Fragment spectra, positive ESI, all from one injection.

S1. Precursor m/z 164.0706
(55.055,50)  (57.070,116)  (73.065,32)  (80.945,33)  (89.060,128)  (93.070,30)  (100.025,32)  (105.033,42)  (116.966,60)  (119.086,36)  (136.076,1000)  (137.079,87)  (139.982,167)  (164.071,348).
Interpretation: Composition C9H10NO2+; not identified further. Estimated probability 1.00. RT 2.4 min.
Possible structures for C9H11NO3 [M+H-H2O]+ (probability): Tyrosine, NC(Cc1ccc(O)cc1)C(=O)O: 0.15; none of these: 0.85
Peak assignments: 164.071: C9H10NO2+ precursor; 136.076: C8H10NO+; 105.033: C7H5O+; 55.055: C4H7+

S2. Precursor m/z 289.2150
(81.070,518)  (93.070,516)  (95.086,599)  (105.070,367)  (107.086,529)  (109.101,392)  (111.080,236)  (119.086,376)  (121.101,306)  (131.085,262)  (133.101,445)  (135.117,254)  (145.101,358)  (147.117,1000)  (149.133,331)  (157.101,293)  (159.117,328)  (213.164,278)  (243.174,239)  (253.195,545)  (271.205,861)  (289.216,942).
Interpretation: Composition C19H29O2+; not identified further. Estimated probability 1.00. RT 3.0 min.
Peak assignments: 289.216: C19H29O2+ precursor; 271.205: C19H27O+; 253.195: C19H25+; 243.174: C17H23O+; 213.164: C16H21+; 159.117: C12H15+; 157.101: C12H13+; 149.133: C11H17+; 147.117: C11H15+; 145.101: C11H13+; 135.117: C10H15+; 131.085: C10H11+; 119.086: C9H11+; 111.080: C7H11O+; 109.101: C8H13+; 107.086: C8H11+; 105.070: C8H9+; 95.086: C7H11+; 93.070: C7H9+; 81.070: C6H9+

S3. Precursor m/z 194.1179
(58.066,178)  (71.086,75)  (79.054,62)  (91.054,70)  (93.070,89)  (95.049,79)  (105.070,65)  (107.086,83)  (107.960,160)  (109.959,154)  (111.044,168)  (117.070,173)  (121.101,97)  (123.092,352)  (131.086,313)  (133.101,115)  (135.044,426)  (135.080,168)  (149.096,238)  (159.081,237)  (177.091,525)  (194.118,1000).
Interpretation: Composition C11H16NO2+; not identified further. Estimated probability 0.98. RT 2.1 min.
Peak assignments: 194.118: C11H16NO2+ precursor; 177.091: C11H13O2+; 159.081: C11H11O+; 149.096: C10H13O+; 135.080: C9H11O+; 135.044: C8H7O2+; 131.086: C10H11+; 117.070: C9H9+; 111.044: C6H7O2+; 107.086: C8H11+; 105.070: C8H9+; 95.049: C6H7O+; 93.070: C7H9+; 91.054: C7H7+; 79.054: C6H7+; 71.086: C5H11+; 58.066: C3H8N+

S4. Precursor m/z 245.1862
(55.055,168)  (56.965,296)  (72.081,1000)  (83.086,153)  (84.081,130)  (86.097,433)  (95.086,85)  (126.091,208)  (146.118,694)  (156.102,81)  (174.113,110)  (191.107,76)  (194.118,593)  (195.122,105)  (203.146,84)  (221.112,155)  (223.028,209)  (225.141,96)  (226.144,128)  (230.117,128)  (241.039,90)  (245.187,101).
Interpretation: Ion C12H25N2O3+, likely [M+H]+ of C12H24N2O3; structure open. Estimated probability 0.95. RT 2.3 min.
Peak assignments: 245.187: C12H25N2O3+ precursor; 174.113: C8H16NO3+; 156.102: C8H14NO2+; 146.118: C7H16NO2+; 126.091: C7H12NO+; 95.086: C7H11+; 86.097: C5H12N+; 84.081: C5H10N+; 83.086: C6H11+; 72.081: C4H10N+; 55.055: C4H7+

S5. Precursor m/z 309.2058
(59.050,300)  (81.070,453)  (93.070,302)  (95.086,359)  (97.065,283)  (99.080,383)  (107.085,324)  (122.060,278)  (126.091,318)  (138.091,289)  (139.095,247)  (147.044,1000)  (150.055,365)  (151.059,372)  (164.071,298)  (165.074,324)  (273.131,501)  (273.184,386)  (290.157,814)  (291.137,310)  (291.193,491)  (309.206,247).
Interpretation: Composition C18H29O4+; not identified further. Estimated probability 0.98. RT 2.9 min.
Peak assignments: 309.206: C18H29O4+ precursor; 291.193: C18H27O3+; 273.184: C18H25O2+; 147.044: C9H7O2+; 107.085: C8H11+; 99.080: C6H11O+; 97.065: C6H9O+; 95.086: C7H11+; 93.070: C7H9+; 81.070: C6H9+; 59.050: C3H7O+

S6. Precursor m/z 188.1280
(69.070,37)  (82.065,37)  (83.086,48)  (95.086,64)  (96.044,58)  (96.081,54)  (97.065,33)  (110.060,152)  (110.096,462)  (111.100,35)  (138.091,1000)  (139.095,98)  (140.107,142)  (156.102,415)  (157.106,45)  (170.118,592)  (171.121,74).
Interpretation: Ion C9H18NO3+, likely [M+H]+ of C9H17NO3; structure open. Estimated probability 0.99. RT 2.2 min.
Peak assignments: 170.118: C9H16NO2+; 156.102: C8H14NO2+; 140.107: C8H14NO+; 138.091: C8H12NO+; 110.096: C7H12N+; 110.060: C6H8NO+; 96.081: C6H10N+; 96.044: C5H6NO+; 95.086: C7H11+; 83.086: C6H11+

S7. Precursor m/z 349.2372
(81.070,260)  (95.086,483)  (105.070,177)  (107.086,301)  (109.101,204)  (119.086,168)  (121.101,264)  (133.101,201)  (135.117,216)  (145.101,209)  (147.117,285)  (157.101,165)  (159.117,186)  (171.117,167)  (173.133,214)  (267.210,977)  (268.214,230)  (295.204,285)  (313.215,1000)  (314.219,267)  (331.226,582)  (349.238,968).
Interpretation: Level 3: related to the [M+H-H2O]+ ion of aphidicolin, CC1(CO)C(O)CCC2(C)C1CCC1CC3CC12CCC3(O)CO, with +CO (+27.9949 Da). Ion formula C21H33O4+. The scaffold is a hypothesis. RT 2.9 min.
Peak assignments: 349.238: C21H33O4+ precursor; 331.226: C21H31O3+; 313.215: C21H29O2+; 295.204: C21H27O+; 267.210: C20H27+; 173.133: C13H17+; 171.117: C13H15+; 159.117: C12H15+; 157.101: C12H13+; 147.117: C11H15+; 145.101: C11H13+; 135.117: C10H15+; 119.086: C9H11+; 109.101: C8H13+; 107.086: C8H11+; 105.070: C8H9+; 95.086: C7H11+; 81.070: C6H9+

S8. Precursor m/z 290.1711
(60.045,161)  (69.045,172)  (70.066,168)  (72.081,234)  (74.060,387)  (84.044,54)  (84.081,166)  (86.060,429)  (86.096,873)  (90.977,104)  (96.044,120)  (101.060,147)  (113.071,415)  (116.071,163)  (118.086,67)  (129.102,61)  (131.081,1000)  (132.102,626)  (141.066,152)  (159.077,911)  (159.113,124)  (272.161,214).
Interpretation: Ion C12H24N3O5+, likely [M+H]+ of C12H23N3O5; structure open. Estimated probability 0.98. RT 0.7 min.
Possible structures for C12H23N3O5 [M+H]+ (probability): Gly-Thr-Leu, CC(C)CC(NC(=O)C(NC(=O)CN)C(C)O)C(=O)O: 0.15; Gly-Thr-Ile, CCC(C)C(NC(=O)C(NC(=O)CN)C(C)O)C(=O)O: 0.03; none of these: 0.82
Peak assignments: 272.161: C12H22N3O4+; 159.113: C7H15N2O2+; 159.077: C6H11N2O3+; 141.066: C6H9N2O2+; 132.102: C6H14NO2+; 131.081: C5H11N2O2+; 129.102: C6H13N2O+; 118.086: C5H12NO2+; 116.071: C5H10NO2+; 113.071: C5H9N2O+; 101.060: C5H9O2+; 96.044: C5H6NO+; 86.096: C5H12N+; 86.060: C4H8NO+; 84.081: C5H10N+; 84.044: C4H6NO+; 74.060: C3H8NO+; 72.081: C4H10N+; 70.066: C4H8N+; 69.045: C3H5N2+; 60.045: C2H6NO+

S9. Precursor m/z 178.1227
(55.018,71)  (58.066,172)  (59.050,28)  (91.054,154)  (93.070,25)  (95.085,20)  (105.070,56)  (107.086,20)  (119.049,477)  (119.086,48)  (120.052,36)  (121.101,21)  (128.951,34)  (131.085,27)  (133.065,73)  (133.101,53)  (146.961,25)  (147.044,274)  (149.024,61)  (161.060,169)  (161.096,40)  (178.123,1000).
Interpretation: Composition C11H16NO+; not identified further. Estimated probability 1.00. RT 2.6 min.
Possible structures for C11H16NO [M]+ (probability): (2-formylphenyl)methyl-trimethylazanium, C[N+](C)(C)Cc1ccccc1C=O: 0.16; trimethyl(phenacyl)azanium, C[N+](C)(C)CC(=O)c1ccccc1: 0.09; (3-formylphenyl)methyl-trimethylazanium, C[N+](C)(C)Cc1cccc(C=O)c1: 0.06; none of these: 0.69
Peak assignments: 178.123: C11H16NO+ precursor; 161.096: C11H13O+; 133.065: C9H9O+; 131.085: C10H11+; 119.086: C9H11+; 119.049: C8H7O+; 107.086: C8H11+; 105.070: C8H9+; 95.085: C7H11+; 93.070: C7H9+; 91.054: C7H7+; 59.050: C3H7O+; 58.066: C3H8N+; 55.018: C3H3O+

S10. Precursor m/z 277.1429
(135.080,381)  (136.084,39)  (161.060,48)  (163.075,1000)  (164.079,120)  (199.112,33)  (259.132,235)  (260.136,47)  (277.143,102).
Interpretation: Composition C16H21O4+; not identified further. Estimated probability 0.99. RT 3.1 min.
Peak assignments: 277.143: C16H21O4+ precursor; 259.132: C16H19O3+; 163.075: C10H11O2+; 161.060: C10H9O2+; 135.080: C9H11O+

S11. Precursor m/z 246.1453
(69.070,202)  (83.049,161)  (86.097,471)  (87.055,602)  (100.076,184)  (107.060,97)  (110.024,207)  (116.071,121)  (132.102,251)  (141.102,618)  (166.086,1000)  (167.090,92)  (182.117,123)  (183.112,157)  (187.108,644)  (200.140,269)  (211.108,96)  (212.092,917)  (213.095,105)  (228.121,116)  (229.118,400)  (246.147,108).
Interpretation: Composition C10H20N3O4+; not identified further. Estimated probability 1.00. RT 0.6 min.
Peak assignments: 246.147: C10H20N3O4+ precursor; 229.118: C10H17N2O4+; 211.108: C10H15N2O3+; 200.140: C9H18N3O2+; 187.108: C8H15N2O3+; 183.112: C9H15N2O2+; 166.086: C9H12NO2+; 141.102: C7H13N2O+; 132.102: C6H14NO2+; 116.071: C5H10NO2+; 110.024: C5H4NO2+; 107.060: C6H7N2+; 100.076: C5H10NO+; 87.055: C3H7N2O+; 86.097: C5H12N+; 83.049: C5H7O+; 69.070: C5H9+

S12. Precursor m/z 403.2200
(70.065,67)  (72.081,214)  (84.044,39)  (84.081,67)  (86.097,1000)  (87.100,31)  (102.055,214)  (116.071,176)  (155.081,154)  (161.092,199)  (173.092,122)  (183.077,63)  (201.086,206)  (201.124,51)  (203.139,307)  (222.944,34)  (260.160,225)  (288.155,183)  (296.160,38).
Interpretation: Ion C17H31N4O7+, likely [M+H]+ of C17H30N4O7; structure open. Estimated probability 0.93. RT 1.0 min.
Peak assignments: 288.155: C12H22N3O5+; 260.160: C11H22N3O4+; 203.139: C9H19N2O3+; 201.124: C9H17N2O3+; 201.086: C8H13N2O4+; 183.077: C8H11N2O3+; 173.092: C7H13N2O3+; 161.092: C6H13N2O3+; 155.081: C7H11N2O2+; 116.071: C5H10NO2+; 102.055: C4H8NO2+; 86.097: C5H12N+; 84.081: C5H10N+; 72.081: C4H10N+; 70.065: C4H8N+

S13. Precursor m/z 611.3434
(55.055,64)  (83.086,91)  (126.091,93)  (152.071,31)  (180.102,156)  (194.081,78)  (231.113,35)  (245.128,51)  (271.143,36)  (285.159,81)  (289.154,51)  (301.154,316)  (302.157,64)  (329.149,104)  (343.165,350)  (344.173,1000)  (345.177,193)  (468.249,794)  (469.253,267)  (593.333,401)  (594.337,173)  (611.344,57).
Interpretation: Ion C33H47N4O7+, likely [M+H]+ of C33H46N4O7; structure open. Estimated probability 0.97. RT 3.1 min.
Peak assignments: 611.344: C33H47N4O7+ precursor; 593.333: C33H45N4O6+; 468.249: C26H34N3O5+; 343.165: C19H23N2O4+; 329.149: C18H21N2O4+; 301.154: C17H21N2O3+; 289.154: C16H21N2O3+; 285.159: C17H21N2O2+; 245.128: C14H17N2O2+; 194.081: C10H12NO3+; 180.102: C10H14NO2+; 126.091: C7H12NO+; 83.086: C6H11+; 55.055: C4H7+

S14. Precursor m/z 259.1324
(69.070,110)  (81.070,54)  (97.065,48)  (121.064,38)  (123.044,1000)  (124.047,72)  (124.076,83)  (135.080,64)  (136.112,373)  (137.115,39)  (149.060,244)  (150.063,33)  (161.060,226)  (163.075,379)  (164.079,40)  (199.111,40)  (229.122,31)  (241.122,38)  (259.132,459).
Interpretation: Composition C16H19O3+; not identified further. Estimated probability 0.99. RT 3.1 min.
Peak assignments: 259.132: C16H19O3+ precursor; 199.111: C14H15O+; 163.075: C10H11O2+; 161.060: C10H9O2+; 149.060: C9H9O2+; 135.080: C9H11O+; 123.044: C7H7O2+; 97.065: C6H9O+; 81.070: C6H9+; 69.070: C5H9+

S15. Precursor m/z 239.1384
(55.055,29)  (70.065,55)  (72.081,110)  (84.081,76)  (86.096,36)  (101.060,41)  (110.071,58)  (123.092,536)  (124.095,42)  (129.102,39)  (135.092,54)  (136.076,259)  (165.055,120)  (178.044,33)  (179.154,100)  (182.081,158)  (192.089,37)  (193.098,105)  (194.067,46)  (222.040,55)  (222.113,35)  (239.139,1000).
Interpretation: Composition C12H19N2O3+; not identified further. Estimated probability 0.94. RT 0.5 min.
Peak assignments: 239.139: C12H19N2O3+ precursor; 222.113: C12H16NO3+; 193.098: C10H13N2O2+; 182.081: C9H12NO3+; 165.055: C9H9O3+; 136.076: C8H10NO+; 135.092: C8H11N2+; 129.102: C6H13N2O+; 123.092: C7H11N2+; 101.060: C5H9O2+; 86.096: C5H12N+; 84.081: C5H10N+; 72.081: C4H10N+; 70.065: C4H8N+; 55.055: C4H7+

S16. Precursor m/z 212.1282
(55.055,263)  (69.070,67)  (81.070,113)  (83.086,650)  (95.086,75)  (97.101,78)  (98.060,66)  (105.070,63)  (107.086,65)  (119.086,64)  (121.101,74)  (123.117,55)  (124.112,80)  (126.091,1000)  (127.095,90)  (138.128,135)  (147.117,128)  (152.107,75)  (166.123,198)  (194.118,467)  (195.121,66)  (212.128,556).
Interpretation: Composition C11H18NO3+; not identified further. Estimated probability 1.00. RT 2.8 min.
Peak assignments: 212.128: C11H18NO3+ precursor; 194.118: C11H16NO2+; 166.123: C10H16NO+; 152.107: C9H14NO+; 138.128: C9H16N+; 126.091: C7H12NO+; 124.112: C8H14N+; 123.117: C9H15+; 119.086: C9H11+; 107.086: C8H11+; 105.070: C8H9+; 98.060: C5H8NO+; 97.101: C7H13+; 95.086: C7H11+; 83.086: C6H11+; 81.070: C6H9+; 69.070: C5H9+; 55.055: C4H7+

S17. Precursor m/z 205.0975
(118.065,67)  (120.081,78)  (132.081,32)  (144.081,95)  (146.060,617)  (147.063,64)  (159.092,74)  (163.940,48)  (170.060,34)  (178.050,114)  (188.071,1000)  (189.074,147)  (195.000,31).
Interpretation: Neutral formula C11H12N2O2 ([M+H]+); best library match Tryptophan, SMILES NC(Cc1c[nH]c2ccccc12)C(=O)O. Ambiguous: O=C(O)CNCc1c[nH]c2ccccc12 fits too. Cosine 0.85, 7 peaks. RT 1.1 min.
Peak assignments: 188.071: C11H10NO2+; 170.060: C11H8NO+; 159.092: C10H11N2+; 146.060: C9H8NO+; 144.081: C10H10N+; 132.081: C9H10N+; 118.065: C8H8N+

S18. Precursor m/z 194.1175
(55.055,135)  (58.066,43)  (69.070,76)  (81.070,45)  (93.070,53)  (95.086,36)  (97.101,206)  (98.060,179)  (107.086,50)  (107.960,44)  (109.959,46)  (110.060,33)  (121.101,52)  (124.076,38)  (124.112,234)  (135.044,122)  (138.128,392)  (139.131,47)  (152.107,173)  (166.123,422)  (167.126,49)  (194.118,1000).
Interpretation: Composition C11H16NO2+; not identified further. Estimated probability 0.92. RT 2.5 min.
Peak assignments: 194.118: C11H16NO2+ precursor; 166.123: C10H16NO+; 152.107: C9H14NO+; 138.128: C9H16N+; 135.044: C8H7O2+; 124.112: C8H14N+; 124.076: C7H10NO+; 110.060: C6H8NO+; 107.086: C8H11+; 98.060: C5H8NO+; 97.101: C7H13+; 95.086: C7H11+; 93.070: C7H9+; 81.070: C6H9+; 69.070: C5H9+; 58.066: C3H8N+; 55.055: C4H7+

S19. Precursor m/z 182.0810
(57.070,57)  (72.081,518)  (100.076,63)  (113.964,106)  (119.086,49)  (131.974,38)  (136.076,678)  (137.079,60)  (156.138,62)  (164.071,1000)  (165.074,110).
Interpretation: Composition C9H12NO3+; not identified further. Estimated probability 0.99. RT 2.9 min.
Peak assignments: 164.071: C9H10NO2+; 136.076: C8H10NO+; 100.076: C5H10NO+; 57.070: C4H9+

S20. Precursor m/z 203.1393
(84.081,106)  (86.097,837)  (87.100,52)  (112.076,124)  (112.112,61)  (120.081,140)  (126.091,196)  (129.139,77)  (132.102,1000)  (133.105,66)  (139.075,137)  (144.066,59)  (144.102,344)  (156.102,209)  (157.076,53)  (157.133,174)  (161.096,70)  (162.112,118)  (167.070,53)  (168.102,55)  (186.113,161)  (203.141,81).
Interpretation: Ion C9H19N2O3+, likely [M+H]+ of C9H18N2O3; structure open. Estimated probability 0.99. RT 0.7 min.
Possible structures for C9H18N2O3 [M+H]+ (probability): Ala-Ile, CCC(C)C(NC(=O)C(C)N)C(=O)O: 0.18; Ala-Leu, CC(C)CC(NC(=O)C(C)N)C(=O)O: 0.14; 2-(3-aminopropanoylamino)-3-methylpentanoic acid, CCC(C)C(NC(=O)CCN)C(=O)O: 0.11; H-Beta-Ala-Leu-OH, CC(C)CC(NC(=O)CCN)C(=O)O: 0.03; none of these: 0.54
Peak assignments: 203.141: C9H19N2O3+ precursor; 186.113: C9H16NO3+; 168.102: C9H14NO2+; 162.112: C7H16NO3+; 157.133: C8H17N2O+; 156.102: C8H14NO2+; 144.102: C7H14NO2+; 144.066: C6H10NO3+; 139.075: C8H11O2+; 132.102: C6H14NO2+; 129.139: C7H17N2+; 126.091: C7H12NO+; 120.081: C8H10N+; 112.112: C7H14N+; 112.076: C6H10NO+; 86.097: C5H12N+; 84.081: C5H10N+

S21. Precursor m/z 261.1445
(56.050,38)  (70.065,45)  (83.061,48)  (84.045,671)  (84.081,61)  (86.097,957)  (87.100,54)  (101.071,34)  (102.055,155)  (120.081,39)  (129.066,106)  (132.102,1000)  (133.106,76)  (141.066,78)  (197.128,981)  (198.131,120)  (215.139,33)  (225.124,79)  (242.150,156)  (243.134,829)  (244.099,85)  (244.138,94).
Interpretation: Ion C11H21N2O5+, likely [M+H]+ of C11H20N2O5; structure open. Estimated probability 0.98. RT 0.7 min.
Possible structures for C11H20N2O5 [M+H]+ (probability): glutamylisoleucine, CCC(C)C(NC(=O)C(N)CCC(=O)O)C(=O)O: 0.43; Glu-Leu, CC(C)CC(NC(=O)C(N)CCC(=O)O)C(=O)O: 0.03; gamma-Glu-Ile, CCC(C)C(NC(=O)CCC(N)C(=O)O)C(=O)O: 0.03; none of these: 0.51
Peak assignments: 243.134: C11H19N2O4+; 225.124: C11H17N2O3+; 197.128: C10H17N2O2+; 141.066: C6H9N2O2+; 132.102: C6H14NO2+; 129.066: C5H9N2O2+; 102.055: C4H8NO2+; 86.097: C5H12N+; 84.081: C5H10N+; 84.045: C4H6NO+; 83.061: C4H7N2+; 70.065: C4H8N+

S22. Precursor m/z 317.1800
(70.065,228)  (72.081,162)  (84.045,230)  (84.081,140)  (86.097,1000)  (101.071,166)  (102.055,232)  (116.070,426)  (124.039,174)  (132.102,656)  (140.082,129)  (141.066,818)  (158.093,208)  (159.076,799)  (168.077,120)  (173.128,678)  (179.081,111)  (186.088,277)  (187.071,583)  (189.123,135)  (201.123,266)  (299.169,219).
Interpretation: Ion C13H25N4O5+, likely [M+H]+ of C13H24N4O5; structure open. Estimated probability 0.98. RT 0.9 min.
Possible structures for C13H24N4O5 [M+H]+ (probability): Gln-Gly-Leu, CC(C)CC(NC(=O)CNC(=O)C(N)CCC(N)=O)C(=O)O: 0.05; Gln-Gly-Ile, CCC(C)C(NC(=O)CNC(=O)C(N)CCC(N)=O)C(=O)O: 0.05; none of these: 0.90
Peak assignments: 299.169: C13H23N4O4+; 201.123: C9H17N2O3+; 189.123: C8H17N2O3+; 187.071: C7H11N2O4+; 186.088: C7H12N3O3+; 173.128: C8H17N2O2+; 168.077: C7H10N3O2+; 159.076: C6H11N2O3+; 158.093: C6H12N3O2+; 141.066: C6H9N2O2+; 140.082: C6H10N3O+; 132.102: C6H14NO2+; 124.039: C6H6NO2+; 116.070: C5H10NO2+; 102.055: C4H8NO2+; 101.071: C4H9N2O+; 86.097: C5H12N+; 84.081: C5H10N+; 84.045: C4H6NO+; 72.081: C4H10N+; 70.065: C4H8N+

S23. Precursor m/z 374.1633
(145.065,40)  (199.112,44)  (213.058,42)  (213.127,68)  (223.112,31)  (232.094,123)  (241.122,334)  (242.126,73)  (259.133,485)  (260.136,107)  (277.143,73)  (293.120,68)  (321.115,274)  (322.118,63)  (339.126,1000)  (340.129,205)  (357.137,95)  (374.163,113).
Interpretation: Ion C17H28NO6S+, likely [M+NH4]+ of C17H24O6S; structure open. Estimated probability 0.96. RT 2.9 min.
Peak assignments: 374.163: C17H28NO6S+ precursor; 357.137: C17H25O6S+; 339.126: C17H23O5S+; 321.115: C17H21O4S+; 293.120: C16H21O3S+; 277.143: C16H21O4+; 259.133: C16H19O3+; 241.122: C16H17O2+; 213.127: C15H17O+; 213.058: C10H13O3S+; 199.112: C14H15O+

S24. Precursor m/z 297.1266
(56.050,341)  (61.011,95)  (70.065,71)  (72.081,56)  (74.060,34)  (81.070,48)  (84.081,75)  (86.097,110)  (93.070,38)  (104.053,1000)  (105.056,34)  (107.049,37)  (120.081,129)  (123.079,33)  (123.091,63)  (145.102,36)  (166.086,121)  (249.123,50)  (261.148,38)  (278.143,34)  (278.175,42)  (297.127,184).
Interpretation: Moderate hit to H-Met-Phe-OH, CSCCC(N)C(=O)NC(Cc1ccccc1)C(=O)O; C14H20N2O3S as [M+H]+. The formula is firmer than the structure. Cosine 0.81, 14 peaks. RT 2.1 min.
Peak assignments: 297.127: C14H21N2O3S+ precursor; 249.123: C13H17N2O3+; 166.086: C9H12NO2+; 120.081: C8H10N+; 104.053: C4H10NS+; 86.097: C5H12N+; 84.081: C5H10N+; 74.060: C3H8NO+; 72.081: C4H10N+; 70.065: C4H8N+; 61.011: C2H5S+; 56.050: C3H6N+

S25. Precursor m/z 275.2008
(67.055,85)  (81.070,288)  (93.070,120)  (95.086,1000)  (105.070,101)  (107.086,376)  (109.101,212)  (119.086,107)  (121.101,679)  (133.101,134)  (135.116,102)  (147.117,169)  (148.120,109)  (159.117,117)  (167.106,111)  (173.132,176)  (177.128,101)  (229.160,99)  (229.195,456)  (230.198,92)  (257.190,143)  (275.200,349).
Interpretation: Composition C18H27O2+; not identified further. Estimated probability 1.00. RT 3.0 min.
Peak assignments: 275.200: C18H27O2+ precursor; 257.190: C18H25O+; 229.195: C17H25+; 229.160: C16H21O+; 177.128: C12H17O+; 173.132: C13H17+; 167.106: C10H15O2+; 159.117: C12H15+; 147.117: C11H15+; 135.116: C10H15+; 119.086: C9H11+; 109.101: C8H13+; 107.086: C8H11+; 105.070: C8H9+; 95.086: C7H11+; 93.070: C7H9+; 81.070: C6H9+; 67.055: C5H7+

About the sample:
Organism: Rattus norvegicus
Acquired on: Q Exactive
Study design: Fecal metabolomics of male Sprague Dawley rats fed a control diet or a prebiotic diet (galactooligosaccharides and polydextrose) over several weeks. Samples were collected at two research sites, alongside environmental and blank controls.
Material: feces
Dataset: ONR RatStudy
